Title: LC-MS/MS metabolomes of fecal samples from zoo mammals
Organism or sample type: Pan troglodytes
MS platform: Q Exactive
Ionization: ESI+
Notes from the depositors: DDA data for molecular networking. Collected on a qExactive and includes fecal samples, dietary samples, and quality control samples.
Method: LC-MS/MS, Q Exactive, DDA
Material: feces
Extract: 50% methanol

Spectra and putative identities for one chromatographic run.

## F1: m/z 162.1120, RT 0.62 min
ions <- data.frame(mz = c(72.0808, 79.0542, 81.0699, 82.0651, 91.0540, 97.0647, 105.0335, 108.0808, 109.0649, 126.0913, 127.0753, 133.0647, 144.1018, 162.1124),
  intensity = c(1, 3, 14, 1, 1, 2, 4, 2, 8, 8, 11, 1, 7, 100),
  label = c("C4H10N+", "C6H7+", "C6H9+", "C5H8N+", "C7H7+", "C6H9O+", NA, "C7H10N+", "C7H9O+", "C7H12NO+", "C7H11O2+", NA, "C7H14NO2+", "precursor"))
Call: The ion is C7H16NO3+. Confidence 1.00.

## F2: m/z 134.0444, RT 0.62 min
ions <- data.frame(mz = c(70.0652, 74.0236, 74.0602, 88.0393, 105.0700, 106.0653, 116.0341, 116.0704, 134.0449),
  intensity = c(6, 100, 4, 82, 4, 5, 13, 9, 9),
  label = c(NA, "C2H4NO2+", NA, "C3H6NO2+", NA, NA, "C4H6NO3+", NA, "precursor"))
Call: [M+H]+ of C4H7NO4: Aspartic acid, NC(CC(=O)O)C(=O)O. Likely class: Carboxylic acids and derivatives. Confidence 0.96.
Possible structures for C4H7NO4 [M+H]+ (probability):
Aspartic acid, NC(CC(=O)O)C(=O)O, p=0.96
not listed, p=0.04

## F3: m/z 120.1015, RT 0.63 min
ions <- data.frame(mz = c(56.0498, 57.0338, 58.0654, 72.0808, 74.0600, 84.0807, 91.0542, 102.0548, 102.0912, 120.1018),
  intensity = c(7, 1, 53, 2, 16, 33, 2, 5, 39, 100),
  label = c("C3H6N+", NA, "C3H8N+", "C4H10N+", "C3H8NO+", "C5H10N+", NA, NA, "C5H12NO+", "precursor"))
Call: C5H14NO2+; most likely C5H13NO2 as [M+H]+. No structure assigned. Confidence 0.99.
Possible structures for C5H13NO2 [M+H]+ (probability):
3-(ethylamino)propane-1,2-diol, CCNCC(O)CO, p=0.16
not listed, p=0.84

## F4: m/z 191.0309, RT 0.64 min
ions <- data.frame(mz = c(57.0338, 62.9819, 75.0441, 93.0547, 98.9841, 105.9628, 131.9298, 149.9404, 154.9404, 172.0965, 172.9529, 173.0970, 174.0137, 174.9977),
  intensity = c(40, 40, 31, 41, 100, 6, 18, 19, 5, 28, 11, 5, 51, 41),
  label = c("C3H5O+", NA, "C3H7O2+", "C3H9O3+", "H4O4P+", NA, NA, NA, NA, NA, NA, NA, NA, NA))
Call: The ion is C3H12O7P+. This ion alone may not settle the call. Confidence 0.96.

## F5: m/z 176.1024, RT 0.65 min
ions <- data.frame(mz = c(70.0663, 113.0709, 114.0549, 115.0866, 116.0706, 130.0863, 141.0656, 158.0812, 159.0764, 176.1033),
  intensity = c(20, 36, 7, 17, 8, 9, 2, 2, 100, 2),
  label = c(NA, "C5H9N2O+", "C5H8NO2+", "C5H11N2O+", "C5H10NO2+ (*CCCC(N)C(=O)O)", NA, NA, NA, "C6H11N2O3+", "precursor"))
Call: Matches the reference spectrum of Citrulline. Formula C6H13N3O3, ion [M+H]+, structure O=C(N)NCCCC(N)C(=O)O. Class: Organic acids and derivatives / Carboxylic acids and derivatives.

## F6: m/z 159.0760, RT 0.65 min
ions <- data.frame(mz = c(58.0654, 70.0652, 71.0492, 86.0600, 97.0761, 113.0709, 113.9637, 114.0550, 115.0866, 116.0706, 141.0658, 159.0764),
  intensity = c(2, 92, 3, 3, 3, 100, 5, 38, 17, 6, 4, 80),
  label = c(NA, "C4H8N+", NA, NA, NA, "C5H9N2O+", NA, "C5H8NO2+", "C5H11N2O+", "C5H10NO2+", NA, "precursor"))
Call: The ion is C6H11N2O3+. Likely class: Carboxylic acids and derivatives. Confidence 1.00.

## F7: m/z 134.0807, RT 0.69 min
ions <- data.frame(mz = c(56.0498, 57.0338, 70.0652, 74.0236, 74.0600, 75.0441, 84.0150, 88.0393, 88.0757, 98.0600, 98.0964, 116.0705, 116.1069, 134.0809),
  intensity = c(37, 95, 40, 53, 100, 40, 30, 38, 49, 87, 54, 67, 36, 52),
  label = c("C3H6N+", "C3H5O+", "C4H8N+", "C2H4NO2+", "C3H8NO+", "C3H7O2+", NA, "C3H6NO2+", "C4H10NO+", "C5H8NO+", NA, "C5H10NO2+", NA, "precursor"))
Call: C5H12NO3+; most likely C5H11NO3 as [M+H]+. No structure assigned. Confidence 0.82.

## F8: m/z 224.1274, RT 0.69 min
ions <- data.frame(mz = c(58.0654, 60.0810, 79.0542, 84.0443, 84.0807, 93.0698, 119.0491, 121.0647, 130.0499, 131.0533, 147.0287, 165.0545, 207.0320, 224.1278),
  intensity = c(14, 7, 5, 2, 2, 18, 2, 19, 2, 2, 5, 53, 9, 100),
  label = c("C3H8N+", "C3H10N+", "C6H7+", "C4H6NO+", "C5H10N+", "C7H9+", "C8H7O+", "C8H9O+", "C5H8NO3+", NA, NA, "C9H9O3+", NA, "precursor"))
Call: The ion is C12H18NO3+. Confidence 0.99.

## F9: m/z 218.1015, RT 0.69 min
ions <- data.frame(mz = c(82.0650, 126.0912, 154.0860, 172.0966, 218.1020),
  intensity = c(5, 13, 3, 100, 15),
  label = c("C5H8N+", "C7H12NO+", NA, "C8H14NO3+", "precursor"))
Call: C9H16NO5+; most likely C9H15NO5 as [M+H]+. No structure assigned. Likely class: Carboxylic acids and derivatives. Confidence 0.99.

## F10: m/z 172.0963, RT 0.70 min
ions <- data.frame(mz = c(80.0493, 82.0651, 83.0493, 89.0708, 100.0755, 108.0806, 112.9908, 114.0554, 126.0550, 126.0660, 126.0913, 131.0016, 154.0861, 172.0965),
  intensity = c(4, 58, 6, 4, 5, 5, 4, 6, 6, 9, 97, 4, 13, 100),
  label = c(NA, "C5H8N+", "C5H7O+", NA, "C5H10NO+", "C7H10N+", NA, "C5H8NO2+", "C6H8NO2+", NA, "C7H12NO+", NA, "C8H12NO2+", "precursor"))
Call: The ion is C8H14NO3+. Confidence 0.99.

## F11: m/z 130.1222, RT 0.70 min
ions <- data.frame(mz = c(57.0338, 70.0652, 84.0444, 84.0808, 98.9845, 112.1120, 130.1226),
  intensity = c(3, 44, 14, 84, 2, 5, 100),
  label = c(NA, "C4H8N+", NA, "C5H10N+", NA, "C7H14N+", "precursor"))
Call: The ion is C7H16NO+. Confidence 1.00.

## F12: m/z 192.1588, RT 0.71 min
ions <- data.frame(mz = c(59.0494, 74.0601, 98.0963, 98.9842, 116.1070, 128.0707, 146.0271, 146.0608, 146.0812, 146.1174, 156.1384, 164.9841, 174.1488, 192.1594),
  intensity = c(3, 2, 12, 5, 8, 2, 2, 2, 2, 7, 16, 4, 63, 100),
  label = c("C3H7O+", NA, "C6H12N+", NA, "C6H14NO+", NA, NA, NA, NA, NA, "C9H18NO+", NA, "C9H20NO2+", "precursor"))
Call: C9H21NO3, [M+H]+: Triisopropanolamine or an isomer (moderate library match). CC(O)CN(CC(C)O)CC(C)O

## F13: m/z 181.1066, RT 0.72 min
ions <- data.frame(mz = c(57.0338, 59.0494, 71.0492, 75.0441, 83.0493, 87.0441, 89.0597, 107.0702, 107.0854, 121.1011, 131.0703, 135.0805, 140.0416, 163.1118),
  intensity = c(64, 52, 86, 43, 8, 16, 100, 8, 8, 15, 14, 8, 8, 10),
  label = c("C3H5O+", "C3H7O+", "C4H7O+", "C3H7O2+", "C5H7O+", "C4H7O2+", "C4H9O2+", "C4H11O3+", NA, NA, "C6H11O3+", NA, NA, NA))
Call: C7H17O5+; most likely C7H16O5 as [M+H]+. No structure assigned. Confidence 0.93.
Possible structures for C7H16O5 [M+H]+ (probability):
3-(2-hydroxy-3-methoxypropoxy)propane-1,2-diol, COCC(O)COCC(O)CO, p=0.11
3-[(2S)-3-hydroxy-2-methoxypropoxy]propane-1,2-diol, COC(CO)COCC(O)CO, p=0.08
COCC(CO)OC(CO)CO (in silico), p=0.03
not listed, p=0.78

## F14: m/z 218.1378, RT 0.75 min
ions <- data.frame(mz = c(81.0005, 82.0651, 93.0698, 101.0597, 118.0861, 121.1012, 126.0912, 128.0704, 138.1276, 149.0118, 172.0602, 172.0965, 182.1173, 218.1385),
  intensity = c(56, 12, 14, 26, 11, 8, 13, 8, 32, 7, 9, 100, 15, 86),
  label = c(NA, "C5H8N+", "C7H9+", "C5H9O2+", "C5H12NO2+", "C9H13+", "C7H12NO+", "C6H10NO2+", "C9H16N+", NA, NA, "C8H14NO3+", "C10H16NO2+", "precursor"))
Call: The ion is C10H20NO4+. Confidence 0.93.

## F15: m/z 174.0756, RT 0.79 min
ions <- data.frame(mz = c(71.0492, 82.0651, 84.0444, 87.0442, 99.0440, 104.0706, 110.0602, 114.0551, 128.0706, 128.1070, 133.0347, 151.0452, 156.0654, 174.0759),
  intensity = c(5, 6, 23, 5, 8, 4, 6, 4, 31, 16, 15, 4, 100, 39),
  label = c("C4H7O+", "C5H8N+", "C4H6NO+", "C4H7O2+", "C5H7O2+", NA, "C6H8NO+", "C5H8NO2+", "C6H10NO2+", NA, NA, NA, "C7H10NO3+", "precursor"))
Call: The ion is C7H12NO4+. Confidence 1.00.

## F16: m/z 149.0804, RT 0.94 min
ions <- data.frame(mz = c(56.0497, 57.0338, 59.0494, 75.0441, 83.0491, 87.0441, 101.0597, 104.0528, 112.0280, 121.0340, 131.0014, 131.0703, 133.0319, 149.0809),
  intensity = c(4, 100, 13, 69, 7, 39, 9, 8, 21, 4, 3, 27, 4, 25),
  label = c(NA, "C3H5O+", "C3H7O+", "C3H7O2+", "C5H7O+", "C4H7O2+", "C5H9O2+", NA, NA, NA, NA, "C6H11O3+", NA, "precursor"))
Call: Level 3: related to the [M+H]+ ion of Ethylene glycol diglycidyl ether, C(COCC1CO1)OCC1CO1, with -C2H2 (-26.0157 Da). So [M+H]+ of C6H12O4. The formula is firmer than the structure.

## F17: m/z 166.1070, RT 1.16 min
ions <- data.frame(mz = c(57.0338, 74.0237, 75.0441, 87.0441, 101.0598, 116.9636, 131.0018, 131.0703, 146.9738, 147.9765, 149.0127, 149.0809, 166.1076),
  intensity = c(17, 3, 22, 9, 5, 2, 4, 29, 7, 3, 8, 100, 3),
  label = c("C3H5O+", NA, "C3H7O2+", "C4H7O2+", "C5H9O2+", NA, NA, "C6H11O3+", NA, NA, NA, "C6H13O4+", "precursor"))
Call: The ion is C6H16NO4+. Confidence 0.99.

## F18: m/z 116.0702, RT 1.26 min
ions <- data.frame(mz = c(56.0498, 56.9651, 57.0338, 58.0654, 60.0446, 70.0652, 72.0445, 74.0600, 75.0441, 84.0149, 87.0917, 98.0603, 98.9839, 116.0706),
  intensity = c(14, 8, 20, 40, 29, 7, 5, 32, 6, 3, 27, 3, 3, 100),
  label = c("C3H6N+", NA, "C3H5O+", "C3H8N+", "C2H6NO+", "C4H8N+", "C3H6NO+", "C3H8NO+", "C3H7O2+", NA, NA, "C5H8NO+", NA, "precursor"))
Call: The ion is C5H10NO2+. Confidence 1.00.

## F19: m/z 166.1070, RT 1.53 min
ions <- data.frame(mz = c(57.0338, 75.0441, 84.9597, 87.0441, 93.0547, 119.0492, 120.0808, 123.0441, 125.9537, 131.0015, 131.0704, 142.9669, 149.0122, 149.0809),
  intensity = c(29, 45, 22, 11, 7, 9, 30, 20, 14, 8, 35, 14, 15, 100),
  label = c("C3H5O+", "C3H7O2+", NA, "C4H7O2+", "C3H9O3+", NA, NA, NA, NA, NA, "C6H11O3+", NA, NA, "C6H13O4+"))
Call: C6H16NO4+; most likely C6H12O4 as [M+NH4]+. No structure assigned. Confidence 0.96.

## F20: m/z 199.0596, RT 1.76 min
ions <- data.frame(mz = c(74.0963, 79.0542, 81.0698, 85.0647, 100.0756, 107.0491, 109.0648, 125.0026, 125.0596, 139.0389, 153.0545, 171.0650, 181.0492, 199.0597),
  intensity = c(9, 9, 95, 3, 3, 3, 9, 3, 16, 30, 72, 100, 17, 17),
  label = c(NA, "C6H7+", "C6H9+", NA, NA, NA, "C7H9O+", NA, "C7H9O2+", "C7H7O3+", "C8H9O3+", "C8H11O4+", "C9H9O4+", "precursor"))
Call: The ion is C9H11O5+. Confidence 1.00.

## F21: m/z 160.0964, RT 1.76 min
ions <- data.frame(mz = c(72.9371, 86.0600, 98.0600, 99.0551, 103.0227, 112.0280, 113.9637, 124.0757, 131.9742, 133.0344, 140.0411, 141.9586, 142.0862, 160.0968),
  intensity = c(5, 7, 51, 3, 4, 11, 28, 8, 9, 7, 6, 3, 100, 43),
  label = c(NA, "C4H8NO+", "C5H8NO+", NA, NA, NA, NA, "C7H10NO+", NA, NA, NA, NA, "C7H12NO2+", "precursor"))
Call: C7H14NO3+; most likely C7H13NO3 as [M+H]+. No structure assigned. Likely class: Pyrrolidines. Confidence 0.97.
Possible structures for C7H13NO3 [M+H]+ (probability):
1-(2,3-dihydroxypropyl)pyrrolidin-2-one, O=C1CCCN1CC(O)CO (in silico), p=0.17
not listed, p=0.83

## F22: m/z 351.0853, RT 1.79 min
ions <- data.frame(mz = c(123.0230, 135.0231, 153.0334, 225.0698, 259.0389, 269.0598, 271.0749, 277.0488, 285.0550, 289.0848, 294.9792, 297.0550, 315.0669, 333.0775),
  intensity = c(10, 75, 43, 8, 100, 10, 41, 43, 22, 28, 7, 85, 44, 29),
  label = c(NA, NA, NA, NA, NA, NA, "C19H11O2+", "C17H9O4+", NA, "C19H13O3+", NA, NA, NA, NA))
Call: Level 4: C20H15O6+.

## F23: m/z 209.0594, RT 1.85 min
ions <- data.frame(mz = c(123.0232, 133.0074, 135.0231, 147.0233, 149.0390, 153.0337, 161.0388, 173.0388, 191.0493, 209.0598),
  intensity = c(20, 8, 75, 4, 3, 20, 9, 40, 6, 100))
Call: The ion is best explained as C14H9O2+.

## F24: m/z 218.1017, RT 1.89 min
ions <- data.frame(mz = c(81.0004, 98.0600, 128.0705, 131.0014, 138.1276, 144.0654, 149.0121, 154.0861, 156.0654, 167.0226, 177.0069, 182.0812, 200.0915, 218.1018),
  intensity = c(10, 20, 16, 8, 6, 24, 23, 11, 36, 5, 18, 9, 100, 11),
  label = c(NA, "C5H8NO+", "C6H10NO2+", NA, NA, "C6H10NO3+", NA, "C8H12NO2+", "C7H10NO3+", NA, NA, "C9H12NO3+", "C9H14NO4+", "precursor"))
Call: C9H16NO5+; most likely C9H15NO5 as [M+H]+. No structure assigned. Confidence 0.88.

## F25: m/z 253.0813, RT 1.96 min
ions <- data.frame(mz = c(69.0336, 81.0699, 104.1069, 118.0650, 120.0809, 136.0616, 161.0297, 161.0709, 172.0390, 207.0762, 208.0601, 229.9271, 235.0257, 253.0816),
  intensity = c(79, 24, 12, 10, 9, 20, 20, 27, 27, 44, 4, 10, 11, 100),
  label = c("C4H5O+", "C6H9+", NA, "C8H8N+", "C8H10N+", NA, NA, "C9H9N2O+", "C10H6NO2+", "C10H11N2O3+", "C10H10NO4+", NA, NA, "precursor"))
Call: C11H13N2O5+ fits the precursor and fragments; [M+H]+ of C11H12N2O5. Structure not assigned.

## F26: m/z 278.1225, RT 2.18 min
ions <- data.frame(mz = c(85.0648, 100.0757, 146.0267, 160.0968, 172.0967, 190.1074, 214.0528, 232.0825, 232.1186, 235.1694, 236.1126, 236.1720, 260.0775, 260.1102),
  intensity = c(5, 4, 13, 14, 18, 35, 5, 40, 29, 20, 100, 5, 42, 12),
  label = c("C5H9O+", "C5H10NO+", NA, "C7H14NO3+", "C8H14NO3+", "C8H16NO4+", NA, NA, "C10H18NO5+", NA, "C9H18NO6+", NA, NA, NA))
Call: C11H20NO7+; most likely C11H19NO7 as [M+H]+. No structure assigned. Likely class: Carboxylic acids and derivatives. Confidence 0.98.

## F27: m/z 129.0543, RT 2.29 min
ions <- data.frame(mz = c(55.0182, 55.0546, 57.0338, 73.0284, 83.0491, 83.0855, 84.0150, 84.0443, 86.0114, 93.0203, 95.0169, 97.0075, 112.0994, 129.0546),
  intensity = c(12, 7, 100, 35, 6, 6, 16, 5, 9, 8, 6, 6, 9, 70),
  label = c("C3H3O+", "C4H7+", "C3H5O+", "C3H5O2+", "C5H7O+", NA, NA, NA, NA, NA, NA, NA, NA, "precursor"))
Call: The ion is C6H9O3+. Confidence 0.99.

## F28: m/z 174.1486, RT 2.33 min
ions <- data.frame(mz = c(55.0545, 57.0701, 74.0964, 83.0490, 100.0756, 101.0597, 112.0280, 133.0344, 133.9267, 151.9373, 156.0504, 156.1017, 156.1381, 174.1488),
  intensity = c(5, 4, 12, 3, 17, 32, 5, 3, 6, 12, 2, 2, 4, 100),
  label = c("C4H7+", "C4H9+", "C4H12N+", "C5H7O+", "C5H10NO+", "C5H9O2+", NA, NA, NA, NA, NA, NA, "C9H18NO+", "precursor"))
Call: C9H20NO2+; most likely C9H19NO2 as [M+H]+. No structure assigned. Confidence 0.97.

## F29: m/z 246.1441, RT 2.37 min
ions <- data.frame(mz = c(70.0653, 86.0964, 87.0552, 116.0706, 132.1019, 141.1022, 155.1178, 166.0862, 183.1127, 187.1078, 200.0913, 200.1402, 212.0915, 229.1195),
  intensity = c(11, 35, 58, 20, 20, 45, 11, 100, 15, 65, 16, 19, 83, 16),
  label = c("C4H8N+", "C5H12N+", "C3H7N2O+", "C5H10NO2+", "C6H14NO2+", "C7H13N2O+", "C8H15N2O+", "C9H12NO2+", "C9H15N2O2+", "C8H15N2O3+", "C9H14NO4+", "C9H18N3O2+", NA, NA))
Call: C10H20N3O4+; most likely C10H19N3O4 as [M+H]+. No structure assigned. Likely class: Carboxylic acids and derivatives. Confidence 0.96.
Possible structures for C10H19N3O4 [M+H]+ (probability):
Asparaginyl-Isoleucine, CCC(C)C(NC(=O)C(N)CC(N)=O)C(=O)O, p=0.18
Asn-Leu, CC(C)CC(NC(=O)C(N)CC(N)=O)C(=O)O, p=0.04
not listed, p=0.78

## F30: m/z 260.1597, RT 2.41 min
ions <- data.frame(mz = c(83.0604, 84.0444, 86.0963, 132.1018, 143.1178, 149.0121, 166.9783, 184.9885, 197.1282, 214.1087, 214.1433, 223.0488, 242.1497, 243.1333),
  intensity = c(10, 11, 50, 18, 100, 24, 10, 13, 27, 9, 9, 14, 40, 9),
  label = c("C4H7N2+", "C4H6NO+", "C5H12N+", "C6H14NO2+", "C7H15N2O+", NA, NA, NA, "C10H17N2O2+", NA, NA, NA, "C11H20N3O3+", "C11H19N2O4+"))
Call: C11H22N3O4+; most likely C11H21N3O4 as [M+H]+. No structure assigned. Likely class: Carboxylic acids and derivatives. Confidence 1.00.
